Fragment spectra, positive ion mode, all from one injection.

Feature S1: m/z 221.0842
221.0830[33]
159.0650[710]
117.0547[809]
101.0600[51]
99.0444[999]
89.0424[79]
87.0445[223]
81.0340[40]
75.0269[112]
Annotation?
Tentative composition C9H17O4S+. Eluted at 39 s.

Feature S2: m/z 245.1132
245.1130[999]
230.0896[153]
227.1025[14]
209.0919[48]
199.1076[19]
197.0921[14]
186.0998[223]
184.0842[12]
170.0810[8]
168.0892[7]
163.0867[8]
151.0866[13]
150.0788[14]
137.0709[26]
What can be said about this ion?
Main product ions: 209.0919 C10H13N2O3+, 199.1076 C9H15N2O3+, 137.0709 C7H9N2O+. Ion formula C10H17N2O5+; adduct and structure open. Class: Carboxylic acids and derivatives. Eluted at 44 s.

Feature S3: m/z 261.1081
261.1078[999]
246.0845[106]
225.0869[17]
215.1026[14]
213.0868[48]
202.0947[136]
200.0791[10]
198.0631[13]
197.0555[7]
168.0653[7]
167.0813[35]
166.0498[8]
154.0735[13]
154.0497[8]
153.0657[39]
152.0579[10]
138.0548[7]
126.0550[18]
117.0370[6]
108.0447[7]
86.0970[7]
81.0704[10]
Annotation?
C10H17N2O6+; most likely C10H16N2O6 as [M+H]+. No structure assigned. Class: Carboxylic acids and derivatives. Eluted at 43 s.
Candidates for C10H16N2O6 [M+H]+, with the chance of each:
- COC1=C(N)CC(O)(CO)C(O)C1=NCC(=O)O (in silico) (12%)
- COC1=C(N)C(O)C(O)(CO)CC1=NCC(=O)O (in silico) (7%)
- none of these (81%)

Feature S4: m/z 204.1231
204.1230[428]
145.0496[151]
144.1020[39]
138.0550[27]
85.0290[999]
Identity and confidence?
Peaks explained: 145.0496 C6H9O4+, 85.0290 C4H5O2+. Ion formula C9H18NO4+; adduct and structure open. Eluted at 44 s.

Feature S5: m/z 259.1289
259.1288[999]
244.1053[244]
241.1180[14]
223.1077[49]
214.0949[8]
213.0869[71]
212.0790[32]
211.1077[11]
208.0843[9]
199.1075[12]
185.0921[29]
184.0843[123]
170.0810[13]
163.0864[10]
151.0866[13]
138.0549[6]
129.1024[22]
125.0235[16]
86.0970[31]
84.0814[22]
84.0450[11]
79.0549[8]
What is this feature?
C11H19N2O5+; most likely C11H18N2O5 as [M+H]+. No structure assigned. Eluted at 41 s.
Candidates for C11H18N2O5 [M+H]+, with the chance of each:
- aplysiapalythine C, CN=C1CC(O)(CO)CC(NCC(=O)O)=C1OC (29%)
- COC1=C(NC=C(O)CO)CC(O)(CO)CC1=N (in silico) (6%)
- none of these (65%)

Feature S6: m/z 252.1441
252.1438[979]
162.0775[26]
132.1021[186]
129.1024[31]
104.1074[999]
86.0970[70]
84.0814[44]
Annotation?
Fragments: 132.1021 C6H14NO2+, 104.1074 C5H14NO+. Tentative composition C10H22NO6+. Eluted at 45 s.

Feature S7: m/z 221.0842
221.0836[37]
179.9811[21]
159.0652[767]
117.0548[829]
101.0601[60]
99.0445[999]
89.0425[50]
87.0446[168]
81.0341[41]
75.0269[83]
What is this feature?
Tentative composition C9H17O4S+. Eluted at 45 s.

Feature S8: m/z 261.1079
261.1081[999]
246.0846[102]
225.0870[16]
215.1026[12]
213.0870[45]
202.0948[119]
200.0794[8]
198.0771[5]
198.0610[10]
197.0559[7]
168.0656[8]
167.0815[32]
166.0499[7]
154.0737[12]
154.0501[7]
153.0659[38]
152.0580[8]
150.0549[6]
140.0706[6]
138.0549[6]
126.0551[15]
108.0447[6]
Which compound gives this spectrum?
Assigned ions: 213.0870 C9H13N2O4+, 153.0659 C7H9N2O2+. C10H17N2O6+; most likely C10H16N2O6 as [M+H]+. No structure assigned. Class: Carboxylic acids and derivatives. Eluted at 37 s.
Candidates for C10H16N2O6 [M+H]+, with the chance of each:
- COC1=C(N)CC(O)(CO)C(O)C1=NCC(=O)O (in silico) (12%)
- COC1=C(N)C(O)C(O)(CO)CC1=NCC(=O)O (in silico) (7%)
- none of these (81%)

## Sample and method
Source given for the study: environmental samples
Mass spectrometer: Q Exactive
Material: seawater dissolved organic matter
Method: DDA acquisition, positive mode
Project: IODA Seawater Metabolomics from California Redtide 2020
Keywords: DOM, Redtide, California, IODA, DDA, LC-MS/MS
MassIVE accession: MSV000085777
